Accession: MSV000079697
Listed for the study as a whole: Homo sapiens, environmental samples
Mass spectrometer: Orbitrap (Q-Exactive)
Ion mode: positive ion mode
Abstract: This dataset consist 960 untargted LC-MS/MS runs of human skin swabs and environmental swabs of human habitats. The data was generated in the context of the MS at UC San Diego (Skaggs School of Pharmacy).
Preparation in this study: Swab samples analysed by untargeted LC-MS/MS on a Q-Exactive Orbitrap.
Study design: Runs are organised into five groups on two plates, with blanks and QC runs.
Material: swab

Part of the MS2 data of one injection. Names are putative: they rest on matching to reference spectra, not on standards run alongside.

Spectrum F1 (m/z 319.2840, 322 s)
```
pk 85.1017 174 [C6H13+]
pk 89.0602 1000
pk 90.0635 51
pk 107.0706 53 [C4H11O3+]
pk 133.0859 178
pk 151.0964 297 [C6H15O4+]
```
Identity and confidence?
Tentative: Triethylene Glycol Monododecyl Ether (C18H38O4, [M+H]+), CCCCCCCCCCCCOCCOCCOCCO, or a close isomer. The spectrum does not place double bonds or branches.

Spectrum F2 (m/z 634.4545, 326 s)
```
pk 85.1017 192 [C6H13+]
pk 87.0446 123 [C4H7O2+]
pk 89.0602 1000 [C4H9O2+]
pk 121.0650 107 [C8H9O+]
pk 131.0703 55 [C6H11O3+]
pk 133.0860 638 [C6H13O3+]
pk 149.0961 57 [C10H13O+]
pk 165.0910 68 [C10H13O2+]
pk 177.1121 198 [C8H17O4+]
pk 247.2054 116 [C17H27O+]
pk 291.2312 158 [C19H31O2+]
pk 539.4150 188
pk 556.4415 112
pk 617.4271 53 [C33H61O10+ (NH3 lost)]
```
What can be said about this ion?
C33H60O10, [M+NH4]+: Nonoxynol-9 or an isomer (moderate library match). CCCCCCCCCc1ccc(OCCOCCOCCOCCOCCOCCOCCOCCOCCO)cc1. Compound class: Phenol ethers.

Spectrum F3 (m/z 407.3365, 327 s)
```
pk 80.0558 36
pk 81.0704 57
pk 85.1017 212 [C6H13+]
pk 87.0446 53 [C4H7O2+]
pk 89.0602 1000
pk 90.0645 38
pk 93.0703 48
pk 95.0860 48
pk 97.1017 49 [C7H13+]
pk 109.1014 42
pk 133.0860 506
pk 177.1120 97
pk 239.1487 81 [C10H23O6+]
pk 407.3388 41 [C22H47O6+ (precursor)]
```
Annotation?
C22H46O6, [M+H]+: Laureth-5 or an isomer (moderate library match). CCCCCCCCCCCCOCCOCCOCCOCCOCCO The spectrum does not place double bonds or branches.

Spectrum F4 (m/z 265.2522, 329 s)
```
pk 81.0705 481 [C6H9+]
pk 83.0861 437 [C6H11+]
pk 93.0703 200 [C7H9+]
pk 95.0860 588 [C7H11+]
pk 97.1016 427 [C7H13+]
pk 107.0859 198 [C8H11+]
pk 109.1015 395 [C8H13+]
pk 111.1171 206 [C8H15+]
pk 121.1013 375 [C9H13+]
pk 123.1170 181 [C9H15+]
pk 135.1169 379 [C10H15+]
pk 149.1324 234 [C11H17+]
pk 247.2419 505 [C18H31+ (H2O lost)]
pk 265.2523 1000 [C18H33O+ (precursor)]
```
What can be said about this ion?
Ion formula C18H33O+; adduct and structure open.

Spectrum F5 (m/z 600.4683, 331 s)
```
pk 85.1017 160 [C6H13+]
pk 87.0446 64 [C4H7O2+]
pk 89.0602 1000 [C4H9O2+]
pk 90.0635 44
pk 97.1016 45 [C7H13+]
pk 117.0912 77 [C6H13O2+]
pk 133.0860 552 [C6H13O3+]
pk 134.0892 38
pk 177.1121 192 [C8H17O4+]
pk 221.1380 39
pk 257.2472 69 [C16H33O2+]
pk 301.2735 45 [C18H37O3+]
pk 415.2531 37
pk 583.4410 67 [C30H63O10+ (NH3 lost)]
```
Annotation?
Ion formula C30H66NO10+; adduct and structure open.

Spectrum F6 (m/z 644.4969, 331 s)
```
pk 83.0861 46 [C6H11+]
pk 85.1017 168 [C6H13+]
pk 87.0446 84 [C4H7O2+]
pk 89.0602 1000 [C4H9O2+]
pk 90.0635 52
pk 95.0860 49 [C7H11+]
pk 97.1016 67 [C7H13+]
pk 107.0859 44 [C8H11+]
pk 117.0912 84 [C6H13O2+]
pk 133.0860 572 [C6H13O3+]
pk 134.0893 48
pk 177.1122 182 [C8H17O4+]
pk 257.2471 67 [C16H33O2+]
pk 627.4720 46
```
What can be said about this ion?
Ion formula C32H70NO11+; adduct and structure open. Likely class: Organooxygen compounds.

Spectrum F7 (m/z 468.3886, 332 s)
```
pk 85.1017 165 [C6H13+]
pk 89.0602 1000
pk 90.0635 44
pk 97.1016 38
pk 133.0860 523
pk 152.9946 38
pk 162.9790 46
pk 177.1121 162
pk 180.9895 334
pk 237.0519 57
pk 257.2472 64 [C16H33O2+]
pk 283.1749 117 [C12H27O7+]
pk 451.3638 156 [C24H51O7+ (NH3 lost)]
pk 452.3667 50
```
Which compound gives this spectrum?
Likely formula C24H50O7 ([M+NH4]+, ion C24H54NO7+). Likely class: Organooxygen compounds.
Chance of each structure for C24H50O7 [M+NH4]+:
- Hexaethylene glycol monododecyl ether, CCCCCCCCCCCCOCCOCCOCCOCCOCCOCCO 44%
- something else 56%

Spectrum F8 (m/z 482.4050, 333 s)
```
pk 85.1017 260 [C6H13+]
pk 89.0602 1000
pk 90.0635 52
pk 99.1172 39
pk 111.1171 37
pk 113.1327 40 [C8H17+]
pk 133.0859 638
pk 134.0892 48
pk 177.1120 217
pk 271.2630 41
pk 283.1747 289 [C12H27O7+]
pk 284.1780 47
pk 465.3781 220 [C25H53O7+ (NH3 lost)]
pk 466.3816 83
```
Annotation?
Likely formula C25H52O7 ([M+NH4]+, ion C25H56NO7+). Likely class: Organooxygen compounds.
Chance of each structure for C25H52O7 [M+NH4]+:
- CCCCCCCCCCCCCOCCOCCOCCOCCOCCOCCO 30%
- CC(C)CCCCCCCCCCOCCOCCOCCOCCOCCOCCO 9%
- something else 61%

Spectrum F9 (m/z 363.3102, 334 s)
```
pk 85.1017 176 [C6H13+]
pk 89.0602 1000
pk 90.0635 46
pk 97.1016 30
pk 107.0706 67 [C4H11O3+]
pk 133.0860 374
pk 151.0964 59 [C6H15O4+]
pk 177.1122 67
pk 195.1226 200 [C8H19O5+]
pk 363.3100 53 [C20H43O5+ (precursor)]
```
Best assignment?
Ion formula C20H43O5+; adduct and structure open. Likely class: Organooxygen compounds.

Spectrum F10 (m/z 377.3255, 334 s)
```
pk 85.1017 389 [C6H13+]
pk 89.0602 1000
pk 90.0635 52
pk 99.1172 32
pk 107.0705 72 [C4H11O3+]
pk 133.0860 473
pk 134.0893 35
pk 151.0965 77 [C6H15O4+]
pk 177.1120 98
pk 195.1226 440 [C8H19O5+]
pk 196.1260 46
pk 377.3260 87 [C21H45O5+ (precursor)]
```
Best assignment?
Ion formula C21H45O5+; adduct and structure open. Likely class: Organooxygen compounds.

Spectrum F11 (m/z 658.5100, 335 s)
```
pk 85.1017 207 [C6H13+]
pk 87.0446 89 [C4H7O2+]
pk 89.0602 1000 [C4H9O2+]
pk 90.0635 40
pk 117.0913 82 [C6H13O2+]
pk 133.0860 642 [C6H13O3+]
pk 134.0892 46
pk 177.1121 225 [C8H17O4+]
pk 183.2107 50
pk 221.1381 44 [C10H21O5+]
pk 271.2631 41 [C17H35O2+]
pk 315.2888 40 [C19H39O3+]
pk 459.2796 43
pk 641.4836 55 [C33H69O11+ (NH3 lost)]
```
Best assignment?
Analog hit: Polidocanol | CCCCCCCCCCCCOCCOCCOCCOCCOCCOCCOCCOCCOCCO | [M+NH4]+ | delta +58.0419 | +C3H6O. 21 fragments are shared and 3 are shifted. Likely C33H68O11, observed as [M+NH4]+. The scaffold is a hypothesis.

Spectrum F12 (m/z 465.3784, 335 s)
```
pk 85.1017 237 [C6H13+]
pk 87.0446 31
pk 89.0602 1000
pk 90.0635 51
pk 99.1172 35
pk 133.0860 547
pk 134.0893 45
pk 177.1120 137
pk 239.1487 57 [C10H23O6+]
pk 283.1749 88 [C12H27O7+]
pk 421.3522 48 [C23H49O6+ (C2H4O lost)]
```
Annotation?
Likely formula C25H52O7 ([M+H]+, ion C25H53O7+). Likely class: Organooxygen compounds.
Chance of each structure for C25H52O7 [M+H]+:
- CCCCCCCCCCCCCOCCOCCOCCOCCOCCOCCO 30%
- CC(C)CCCCCCCCCCOCCOCCOCCOCCOCCOCCO 5%
- something else 65%

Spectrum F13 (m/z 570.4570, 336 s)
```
pk 85.1017 189 [C6H13+]
pk 87.0445 52 [C4H7O2+]
pk 89.0602 1000 [C4H9O2+]
pk 90.0634 46
pk 99.1171 40 [C7H15+]
pk 117.0911 57 [C6H13O2+]
pk 133.0859 703 [C6H13O3+]
pk 134.0892 50
pk 177.1120 224 [C8H17O4+]
pk 183.2106 45 [C13H27+]
pk 221.1381 46 [C10H21O5+]
pk 271.2627 51 [C17H35O2+]
pk 371.2269 126 [C16H35O9+]
pk 553.4306 97 [C29H61O9+ (NH3 lost)]
```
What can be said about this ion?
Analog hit: Polidocanol | CCCCCCCCCCCCOCCOCCOCCOCCOCCOCCOCCOCCOCCO | [M+NH4]+ | delta -30.0106 | -CH2O. 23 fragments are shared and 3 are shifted. So [M+NH4]+ of C29H60O9. The formula is firmer than the structure.

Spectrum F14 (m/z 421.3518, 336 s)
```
pk 85.1017 247 [C6H13+]
pk 89.0602 1000
pk 90.0634 55
pk 133.0859 564
pk 134.0893 47
pk 151.0964 48 [C6H15O4+]
pk 152.9946 58
pk 162.9789 71
pk 177.1120 96
pk 180.9895 331
pk 195.1227 78 [C8H19O5+]
pk 237.0522 50
pk 239.1486 207 [C10H23O6+]
pk 377.3257 42 [C21H45O5+ (C2H4O lost)]
```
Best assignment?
Likely formula C23H48O6 ([M+H]+, ion C23H49O6+). Likely class: Organooxygen compounds.
Chance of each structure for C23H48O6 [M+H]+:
- 2-[2-[2-[2-(2-tridecoxyethoxy)ethoxy]ethoxy]ethoxy]ethanol, CCCCCCCCCCCCCOCCOCCOCCOCCOCCO 30%
- something else 70%

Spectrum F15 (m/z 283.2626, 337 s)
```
pk 81.0704 779 [C6H9+]
pk 83.0861 786 [C6H11+]
pk 85.1017 496 [C6H13+]
pk 93.0703 346 [C7H9+]
pk 95.0859 1000 [C7H11+]
pk 97.1016 783 [C7H13+]
pk 107.0858 432 [C8H11+]
pk 109.1014 664 [C8H13+]
pk 121.1013 588 [C9H13+]
pk 123.1168 366 [C9H15+]
pk 135.1168 623 [C10H15+]
pk 149.1324 493 [C11H17+]
pk 247.2419 561 [C18H31+ (2 H2O lost)]
pk 283.2625 708 [C18H35O2+ (precursor)]
```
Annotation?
C18H34O2, [M+H]+: FA 18:1 or an isomer (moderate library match). (fatty acid)

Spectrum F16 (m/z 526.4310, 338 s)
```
pk 85.1017 188 [C6H13+]
pk 87.0445 35
pk 89.0602 1000
pk 90.0635 46
pk 117.0911 40
pk 133.0859 666
pk 134.0891 49
pk 177.1120 195
pk 221.1383 39
pk 271.2630 37
pk 315.2893 35
pk 327.2008 179 [C14H31O8+]
pk 509.4041 116 [C27H57O8+ (NH3 lost)]
pk 510.4071 46
```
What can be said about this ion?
Likely formula C27H56O8 ([M+NH4]+, ion C27H60NO8+).
Chance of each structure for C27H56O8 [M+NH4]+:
- CCCCCCCCCCCCCOCCOCCOCCOCCOCCOCCOCCO 19%
- CCCCCCCCCCCC(C)OCCOCCOCCOCCOCCOCCOCCO (in silico) 10%
- something else 71%

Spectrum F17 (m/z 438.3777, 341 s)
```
pk 85.1017 160 [C6H13+]
pk 89.0602 1000
pk 90.0635 47
pk 133.0860 644
pk 134.0894 45
pk 151.0963 53 [C6H15O4+]
pk 177.1121 121
pk 195.1229 47 [C8H19O5+]
pk 239.1488 419 [C10H23O6+]
pk 240.1520 51
pk 421.3522 209 [C23H49O6+ (NH3 lost)]
pk 422.3560 63
```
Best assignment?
Likely formula C23H48O6 ([M+NH4]+, ion C23H52NO6+). Likely class: Organooxygen compounds.
Chance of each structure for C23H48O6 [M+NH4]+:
- 2-[2-[2-[2-(2-tridecoxyethoxy)ethoxy]ethoxy]ethoxy]ethanol, CCCCCCCCCCCCCOCCOCCOCCOCCOCCO 30%
- something else 70%

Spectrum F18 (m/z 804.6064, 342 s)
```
pk 83.0861 42 [C6H11+]
pk 85.1018 163 [C6H13+]
pk 87.0446 132 [C4H7O2+]
pk 89.0602 1000 [C4H9O2+]
pk 90.0635 42
pk 97.1016 48 [C7H13+]
pk 117.0913 96 [C6H13O2+]
pk 131.0704 41 [C6H11O3+]
pk 133.0860 562 [C6H13O3+]
pk 134.0894 37
pk 177.1121 177 [C8H17O4+]
pk 221.1382 32
pk 285.2787 38
pk 447.3463 33
```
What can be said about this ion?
Likely formula C40H82O14 ([M+NH4]+, ion C40H86NO14+). Likely class: Organooxygen compounds.
Chance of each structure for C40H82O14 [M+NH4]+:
- CCCCCCCCCCCCCCOCCOCCOCCOCCOCCOCCOCCOCCOCCOCCOCCOCCOCCO 49%
- something else 51%

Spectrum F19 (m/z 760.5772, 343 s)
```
pk 83.0861 36
pk 85.1017 160 [C6H13+]
pk 87.0446 113 [C4H7O2+]
pk 89.0602 1000 [C4H9O2+]
pk 90.0635 45
pk 97.1016 43 [C7H13+]
pk 117.0912 93 [C6H13O2+]
pk 131.0703 35
pk 133.0860 537 [C6H13O3+]
pk 134.0893 33
pk 177.1121 179 [C8H17O4+]
pk 221.1383 34
pk 285.2785 45 [C18H37O2+]
```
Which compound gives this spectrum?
Likely formula C38H78O13 ([M+NH4]+, ion C38H82NO13+).
Chance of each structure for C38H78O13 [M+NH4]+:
- CCCCCCCCCCCCCCOCCOCCOCCOCCOCCOCCOCCOCCOCCOCCOCCOCCO 30%
- something else 70%

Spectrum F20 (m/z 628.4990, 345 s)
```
pk 83.0861 36 [C6H11+]
pk 85.1017 164 [C6H13+]
pk 87.0445 64 [C4H7O2+]
pk 89.0602 1000 [C4H9O2+]
pk 90.0635 50
pk 97.1016 41 [C7H13+]
pk 117.0912 66 [C6H13O2+]
pk 133.0859 562 [C6H13O3+]
pk 134.0893 37
pk 177.1120 183 [C8H17O4+]
pk 221.1381 37 [C10H21O5+]
pk 285.2784 51 [C18H37O2+]
pk 415.2534 38 [C18H39O10+]
pk 611.4725 57 [C32H67O10+ (NH3 lost)]
```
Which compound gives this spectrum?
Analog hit: Polidocanol | CCCCCCCCCCCCOCCOCCOCCOCCOCCOCCOCCOCCOCCO | [M+NH4]+ | delta +28.0313 | +C2H4. (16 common, 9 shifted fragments) Ion C32H70NO10+, neutral C32H66O10. Likely change: C2H4 more (chain two carbons longer, or two methyls). The scaffold is a hypothesis.

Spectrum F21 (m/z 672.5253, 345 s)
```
pk 83.0861 37
pk 85.1017 162 [C6H13+]
pk 87.0446 72 [C4H7O2+]
pk 89.0602 1000 [C4H9O2+]
pk 90.0635 42
pk 97.1016 51 [C7H13+]
pk 117.0912 75 [C6H13O2+]
pk 133.0860 567 [C6H13O3+]
pk 134.0893 40
pk 177.1120 196 [C8H17O4+]
pk 221.1381 38
pk 285.2787 50 [C18H37O2+]
pk 655.5002 38
pk 672.5239 33 [C34H74NO11+ (precursor)]
```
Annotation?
Likely formula C34H70O11 ([M+NH4]+, ion C34H74NO11+). Likely class: Organooxygen compounds.
Chance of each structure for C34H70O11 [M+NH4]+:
- CCCCCCCCCCCCCCOCCOCCOCCOCCOCCOCCOCCOCCOCCOCCO 50%
- something else 50%

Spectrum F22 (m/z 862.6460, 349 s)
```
pk 83.0861 54 [C6H11+]
pk 85.1017 177 [C6H13+]
pk 87.0445 145 [C4H7O2+]
pk 89.0602 1000 [C4H9O2+]
pk 90.0635 42
pk 97.1015 58 [C7H13+]
pk 111.1171 33
pk 117.0912 112 [C6H13O2+]
pk 131.0704 44 [C6H11O3+]
pk 133.0859 580 [C6H13O3+]
pk 134.0893 38
pk 177.1120 208 [C8H17O4+]
pk 299.2946 45 [C19H39O2+]
pk 447.3462 34
```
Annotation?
Likely formula C43H88O15 ([M+NH4]+, ion C43H92NO15+). Likely class: Organooxygen compounds.
Chance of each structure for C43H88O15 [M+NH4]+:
- CCCCCCCCCCCCCCCOCCOCCOCCOCCOCCOCCOCCOCCOCCOCCOCCOCCOCCOCCO 30%
- something else 70%

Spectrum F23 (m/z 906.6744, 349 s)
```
pk 83.0861 34
pk 85.1017 144 [C6H13+]
pk 87.0446 139 [C4H7O2+]
pk 89.0602 1000 [C4H9O2+]
pk 90.0635 40
pk 97.1017 58 [C7H13+]
pk 117.0912 109 [C6H13O2+]
pk 131.0704 36
pk 133.0860 513 [C6H13O3+]
pk 175.0969 35
pk 177.1147 176 [C11H15NO+•]
pk 299.2937 34
pk 447.3465 33
```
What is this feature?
Likely formula C45H92O16 ([M+NH4]+, ion C45H96NO16+).
Chance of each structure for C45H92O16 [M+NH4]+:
- CCCCCCCCCCCCCCCOCCOCCOCCOCCOCCOCCOCCOCCOCCOCCOCCOCCOCCOCCOCCO 22%
- something else 78%

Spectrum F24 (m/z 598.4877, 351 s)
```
pk 85.1017 163 [C6H13+]
pk 87.0446 58 [C4H7O2+]
pk 89.0602 1000
pk 117.0913 60 [C6H13O2+]
pk 131.1067 394 [C7H15O2+]
pk 133.0860 604
pk 145.1223 56 [C8H17O2+]
pk 149.1172 101 [C7H17O3+]
pk 177.1120 176
pk 203.1640 78 [C11H23O3+]
pk 221.1742 51 [C11H25O4+]
pk 371.2272 85 [C16H35O9+]
pk 447.3466 47
pk 581.4615 71 [C31H65O9+ (NH3 lost)]
```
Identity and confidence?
Ion formula probably C31H68NO9+. Another ion of the same compound would help confirm this.

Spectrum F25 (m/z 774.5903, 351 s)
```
pk 83.0869 40
pk 85.1018 162 [C6H13+]
pk 87.0446 114 [C4H7O2+]
pk 89.0602 1000 [C4H9O2+]
pk 90.0635 36
pk 97.1017 54 [C7H13+]
pk 117.0913 105 [C6H13O2+]
pk 124.0887 42
pk 131.0704 34
pk 133.0860 585 [C6H13O3+]
pk 134.0898 39
pk 177.1121 194 [C8H17O4+]
pk 299.2946 49 [C19H39O2+]
pk 447.3479 34
```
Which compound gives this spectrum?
Likely formula C39H80O13 ([M+NH4]+, ion C39H84NO13+). Likely class: Organooxygen compounds.
Chance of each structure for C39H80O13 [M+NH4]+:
- CCCCCCCCCCCCCCCOCCOCCOCCOCCOCCOCCOCCOCCOCCOCCOCCOCCO 49%
- something else 51%

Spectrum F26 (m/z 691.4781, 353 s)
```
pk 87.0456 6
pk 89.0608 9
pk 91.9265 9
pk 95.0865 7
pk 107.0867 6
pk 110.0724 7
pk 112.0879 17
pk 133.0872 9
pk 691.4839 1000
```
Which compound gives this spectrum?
Unassigned.

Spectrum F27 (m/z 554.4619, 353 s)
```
pk 83.0861 38 [C6H11+]
pk 85.1017 172 [C6H13+]
pk 87.0445 43 [C4H7O2+]
pk 89.0602 1000
pk 90.0635 46
pk 97.1016 58 [C7H13+]
pk 117.0912 45 [C6H13O2+]
pk 133.0860 579
pk 134.0894 40
pk 177.1120 174
pk 299.2939 48
pk 327.2008 104 [C14H31O8+]
pk 537.4355 90 [C29H61O8+ (NH3 lost)]
pk 538.4388 41
```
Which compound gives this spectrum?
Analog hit: Polidocanol | CCCCCCCCCCCCOCCOCCOCCOCCOCCOCCOCCOCCOCCO | [M+NH4]+ | delta -46.0055 | -CH2O2. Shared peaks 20, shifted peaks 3. Formula C29H60O8, [M+NH4]+. The scaffold is a hypothesis.

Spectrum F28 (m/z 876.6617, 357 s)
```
pk 83.0860 50 [C6H11+]
pk 85.1017 155 [C6H13+]
pk 87.0446 163 [C4H7O2+]
pk 89.0602 1000 [C4H9O2+]
pk 90.0636 49
pk 97.1017 58 [C7H13+]
pk 111.1185 33
pk 117.0913 112 [C6H13O2+]
pk 133.0860 543 [C6H13O3+]
pk 134.0909 32
pk 177.1120 149 [C8H17O4+]
pk 221.1419 34
pk 313.3145 32
pk 447.3500 43
```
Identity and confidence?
Likely formula C44H90O15 ([M+NH4]+, ion C44H94NO15+). Likely class: Organooxygen compounds.
Chance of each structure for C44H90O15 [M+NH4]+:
- CCCCCCCCCCCCCCCCOCCOCCOCCOCCOCCOCCOCCOCCOCCOCCOCCOCCOCCOCCO 43%
- something else 57%

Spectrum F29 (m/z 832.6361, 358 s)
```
pk 85.1017 137 [C6H13+]
pk 87.0447 127 [C4H7O2+]
pk 89.0602 1000 [C4H9O2+]
pk 90.0645 36
pk 97.1016 65 [C7H13+]
pk 111.1171 48 [C8H15+]
pk 117.0911 133 [C6H13O2+]
pk 131.0703 41 [C6H11O3+]
pk 133.0860 536 [C6H13O3+]
pk 134.0909 39
pk 177.1121 182 [C8H17O4+]
pk 313.3151 33
pk 447.3550 34
pk 815.6243 32
```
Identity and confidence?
Likely formula C42H86O14 ([M+NH4]+, ion C42H90NO14+). Likely class: Organooxygen compounds.
Chance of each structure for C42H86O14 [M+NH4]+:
- CCCCCCCCCCCCCCCCOCCOCCOCCOCCOCCOCCOCCOCCOCCOCCOCCOCCOCCO 30%
- something else 70%

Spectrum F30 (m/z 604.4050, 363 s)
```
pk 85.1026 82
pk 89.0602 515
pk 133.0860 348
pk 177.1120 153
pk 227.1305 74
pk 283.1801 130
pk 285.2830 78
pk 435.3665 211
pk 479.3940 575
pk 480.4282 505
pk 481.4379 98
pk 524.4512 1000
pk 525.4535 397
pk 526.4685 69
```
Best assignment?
Not annotated.

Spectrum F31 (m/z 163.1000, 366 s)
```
pk 81.0453 384 [C4H5N2+ (C4H6N2 lost)]
pk 82.0531 290
pk 83.0609 126 [C4H7N2+ (C4H4N2 lost)]
pk 95.0608 147 [C5H7N2+ (C3H4N2 lost)]
pk 97.0764 128 [C5H9N2+ (C3H2N2 lost)]
pk 105.0338 266
pk 113.9639 114
pk 121.0761 82 [C7H9N2+ (CH2N2 lost)]
pk 122.0714 974 [C6H8N3+ (C2H3N lost)]
pk 123.0791 369 [C6H9N3+•]
pk 124.0875 120 [C6H10N3+ (C2HN lost)]
pk 136.0869 363 [C7H10N3+ (HCN lost)]
pk 140.0816 104
pk 163.0976 1000 [C8H11N4+ (precursor)]
```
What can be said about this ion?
Ion formula C8H11N4+; adduct and structure open.

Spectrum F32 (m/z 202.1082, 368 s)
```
pk 93.0451 64 [C5H5N2+]
pk 95.0607 43 [C5H7N2+]
pk 120.0559 189 [C6H6N3+ (C4H6N2 lost)]
pk 121.0642 43
pk 122.0716 55 [C6H8N3+ (C4H4N2 lost)]
pk 134.0715 62 [C7H8N3+ (C3H4N2 lost)]
pk 135.0664 76 [C6H7N4+ (C4H5N lost)]
pk 136.0869 46 [C7H10N3+ (C3H2N2 lost)]
pk 161.0821 1000 [C8H9N4+ (C2H3N lost)]
pk 162.0874 90
pk 163.0979 63 [C8H11N4+ (C2HN lost)]
pk 175.0981 50 [C9H11N4+ (HCN lost)]
pk 179.0928 102
pk 202.1088 324 [C10H12N5+ (precursor)]
```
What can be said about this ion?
Ion formula C10H12N5+; adduct and structure open.

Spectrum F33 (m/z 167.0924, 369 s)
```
pk 109.0763 51 [C6H9N2+ (CH2N2O lost)]
pk 111.0920 34
pk 124.0871 122 [C6H10N3+ (HNCO lost)]
pk 125.0823 1000 [C5H9N4+ (C2H2O lost)]
pk 126.0861 67
pk 150.1024 51
pk 167.0924 138 [C7H11N4O+ (precursor)]
```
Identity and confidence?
Likely formula C7H10N4O ([M+H]+, ion C7H11N4O+). Likely class: Organonitrogen compounds.
Chance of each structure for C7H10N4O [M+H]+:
- CC(=O)Nc1nc(C)nc(C)n1 (in silico) 6%
- CC(=O)Nc1nnc(C)c(C)n1 (in silico) 5%
- N-[6-(methylamino)pyrimidin-4-yl]acetamide, CNc1cc(NC(C)=O)ncn1 4%
- something else 85%
